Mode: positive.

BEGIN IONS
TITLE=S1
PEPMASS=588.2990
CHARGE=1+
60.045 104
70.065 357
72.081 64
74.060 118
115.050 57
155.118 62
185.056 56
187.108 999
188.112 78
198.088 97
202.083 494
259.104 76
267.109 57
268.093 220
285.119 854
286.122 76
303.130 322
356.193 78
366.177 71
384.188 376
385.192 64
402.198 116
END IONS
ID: Ion C24H42N7O10+, likely [M+H]+ of C24H41N7O10; structure open. Class: Carboxylic acids and derivatives. It comes off at 108 s.
Annotated peaks: 60.045 C2H6NO+; 70.065 C4H8N+; 72.081 C4H10N+; 74.060 C3H8NO+; 115.050 C4H7N2O2+; 155.118 C8H15N2O+; 185.056 C7H9N2O4+; 187.108 C8H15N2O3+; 198.088 C8H12N3O3+; 202.083 C7H12N3O4+; 268.093 C11H14N3O5+; 402.198 C16H28N5O7+

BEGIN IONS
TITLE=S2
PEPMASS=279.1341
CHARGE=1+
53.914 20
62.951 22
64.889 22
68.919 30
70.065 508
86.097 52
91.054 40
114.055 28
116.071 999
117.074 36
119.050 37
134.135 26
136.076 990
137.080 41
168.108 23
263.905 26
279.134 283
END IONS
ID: [M+H]+, C14H18N2O4, NC(Cc1ccc(O)cc1)C(=O)N1CCCC1C(=O)O, tyrosyl-proline [level 2]. Class: Organic acids and derivatives / Carboxylic acids and derivatives. It comes off at 108 s.
Annotated peaks: 70.065 C4H8N+ pyrrolinium (proline/pyrrolidine immonium); 91.054 C7H7+ benzyl/tropylium; 114.055 C5H8NO2+ (piece *N1CCCC1C(=O)O); 116.071 C5H10NO2+ (piece *N1CCCC1C(=O)O); 119.050 C8H7O+; 136.076 C8H10NO+ tyrosine immonium; 279.134 C14H19N2O4+ precursor

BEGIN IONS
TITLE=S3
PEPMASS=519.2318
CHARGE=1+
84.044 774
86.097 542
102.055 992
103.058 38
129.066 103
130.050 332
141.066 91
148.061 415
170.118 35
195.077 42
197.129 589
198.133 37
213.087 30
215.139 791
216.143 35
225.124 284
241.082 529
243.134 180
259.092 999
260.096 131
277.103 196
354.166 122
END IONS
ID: Ion C21H35N4O11+, likely [M+H]+ of C21H34N4O11; structure open. Class: Polypeptides. It comes off at 108 s.
Annotated peaks: 84.044 C4H6NO+; 86.097 C5H12N+; 102.055 C4H8NO2+; 129.066 C5H9N2O2+; 130.050 C5H8NO3+; 141.066 C6H9N2O2+; 148.061 C5H10NO4+; 195.077 C9H11N2O3+; 197.129 C10H17N2O2+; 215.139 C10H19N2O3+; 225.124 C11H17N2O3+; 241.082 C10H13N2O5+; 243.134 C11H19N2O4+; 259.092 C10H15N2O6+; 277.103 C10H17N2O7+; 354.166 C16H24N3O6+
Possible structures for C21H34N4O11 [M+H]+ (probability): CC(C)CC(NC(=O)C(N)CCC(=O)O)C(=O)NC(CCC(=O)O)C(=O)NC(CCC(=O)O)C(=O)O (in silico), p=0.15; not listed, p=0.85

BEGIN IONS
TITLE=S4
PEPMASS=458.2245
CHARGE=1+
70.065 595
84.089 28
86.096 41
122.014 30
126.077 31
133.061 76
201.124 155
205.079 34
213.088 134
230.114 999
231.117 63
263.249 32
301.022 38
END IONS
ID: Ion C19H32N5O8+, likely [M+H]+ of C19H31N5O8; structure open. Class: Polypeptides. It comes off at 108 s.
Annotated peaks: 70.065 C4H8N+; 86.096 C5H12N+; 133.061 C4H9N2O3+; 201.124 C9H17N2O3+; 213.088 C9H13N2O4+; 230.114 C9H16N3O4+
Possible structures for C19H31N5O8 [M+H]+ (probability): CCC(C)C(NC(=O)C(N)CC(=O)O)C(=O)N1CCCC1C(=O)NC(CC(N)=O)C(=O)O (in silico), p=0.09; CC(C)CC(NC(=O)C(N)CC(=O)O)C(=O)N1CCCC1C(=O)NC(CC(N)=O)C(=O)O (in silico), p=0.06; not listed, p=0.85

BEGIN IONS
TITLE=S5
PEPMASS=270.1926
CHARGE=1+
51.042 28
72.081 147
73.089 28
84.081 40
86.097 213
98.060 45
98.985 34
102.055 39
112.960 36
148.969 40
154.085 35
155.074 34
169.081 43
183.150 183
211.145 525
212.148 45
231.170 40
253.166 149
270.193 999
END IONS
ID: Ion C12H24N5O2+, likely [M+H]+ of C12H23N5O2; structure open. Class: Carboxylic acids and derivatives. It comes off at 109 s.
Annotated peaks: 72.081 C4H10N+; 84.081 C5H10N+; 86.097 C5H12N+; 98.060 C5H8NO+; 102.055 C4H8NO2+; 183.150 C10H19N2O+; 211.145 C11H19N2O2+; 253.166 C12H21N4O2+; 270.193 C12H24N5O2+ precursor
Possible structures for C12H23N5O2 [M+H]+ (probability): cyclo(L-Leu-Arg), CC(C)CC1NC(=O)C(CCCNC(=N)N)NC1=O, p=0.48; CCC(C)C1NC(=O)C(CCCNC(=N)N)NC1=O (in silico), p=0.05; not listed, p=0.47

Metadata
Source: Staphylococcus aureus
Mass spectrometer: Q Exactive
Preparation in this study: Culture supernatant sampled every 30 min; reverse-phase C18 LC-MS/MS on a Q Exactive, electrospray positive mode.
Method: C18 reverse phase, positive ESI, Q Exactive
Strain: USA300
Medium: cation-adjusted Mueller-Hinton broth
Material: culture supernatant
Time: 190 min
Study: U01 Staphylococcus Aureus USA300 Orbitrap Tandem MS
Repository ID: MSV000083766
